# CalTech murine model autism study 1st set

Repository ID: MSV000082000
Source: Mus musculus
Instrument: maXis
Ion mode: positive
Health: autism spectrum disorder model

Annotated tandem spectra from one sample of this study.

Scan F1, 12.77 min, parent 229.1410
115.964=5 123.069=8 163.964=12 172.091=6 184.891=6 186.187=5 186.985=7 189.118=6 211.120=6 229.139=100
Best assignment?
Not annotated.

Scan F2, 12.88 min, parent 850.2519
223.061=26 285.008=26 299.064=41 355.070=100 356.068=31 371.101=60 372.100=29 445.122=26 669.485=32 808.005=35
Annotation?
No confident match or formula.

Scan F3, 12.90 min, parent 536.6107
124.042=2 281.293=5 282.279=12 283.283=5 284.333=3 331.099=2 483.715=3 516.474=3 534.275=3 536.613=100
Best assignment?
Not annotated.

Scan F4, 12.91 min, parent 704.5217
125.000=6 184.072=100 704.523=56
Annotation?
PC 30:1, C38H74NO8P, [M+H]+; phosphatidylcholine by its class-specific fragments.
Peak assignments: m/z 125.000 C2H6O4P+ | m/z 184.072 C5H15NO4P+ | m/z 704.523 precursor

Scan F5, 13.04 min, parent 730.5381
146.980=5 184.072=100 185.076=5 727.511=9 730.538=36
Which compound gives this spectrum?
Ion C40H77NO8P+, likely [M+H]+ of C40H76NO8P; structure open. Likely class: Glycerophospholipids.
Peak assignments: m/z 184.072 C5H15NO4P+ | m/z 730.538 precursor

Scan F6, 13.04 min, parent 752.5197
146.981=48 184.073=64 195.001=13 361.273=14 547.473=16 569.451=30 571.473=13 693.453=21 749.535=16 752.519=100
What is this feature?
The ion is C40H76NNaO8P+. Likely class: Glycerophospholipids. Another ion of the same compound would help confirm this.
Peak assignments: m/z 146.981 C2H5NaO4P+ | m/z 195.001 C3H9NaO6P+ | m/z 361.273 C23H37O3+ | m/z 571.473 C37H63O4+ | m/z 752.519 precursor

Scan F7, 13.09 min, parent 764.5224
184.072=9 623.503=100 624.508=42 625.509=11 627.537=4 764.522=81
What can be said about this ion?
The ion is C43H75NO8P+. Likely class: Glycerophospholipids.
Peak assignments: m/z 184.072 C5H15NO4P+ | m/z 623.503 C41H67O4+ | m/z 764.522 precursor

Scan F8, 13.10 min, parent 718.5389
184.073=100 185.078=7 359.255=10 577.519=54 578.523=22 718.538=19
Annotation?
The ion is C39H77NO8P+. Likely class: Glycerophospholipids.
Peak assignments: m/z 184.073 C5H15NO4P+ | m/z 359.255 C23H35O3+ | m/z 577.519 C37H69O4+ | m/z 718.538 precursor

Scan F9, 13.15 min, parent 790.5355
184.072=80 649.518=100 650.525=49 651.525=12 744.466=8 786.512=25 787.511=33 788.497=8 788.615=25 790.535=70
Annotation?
The ion is C45H77NO8P+. Likely class: Glycerophospholipids.
Peak assignments: m/z 184.072 C5H15NO4P+ | m/z 649.518 C43H69O4+ | m/z 650.525 C39H73NO4P+ | m/z 790.535 precursor
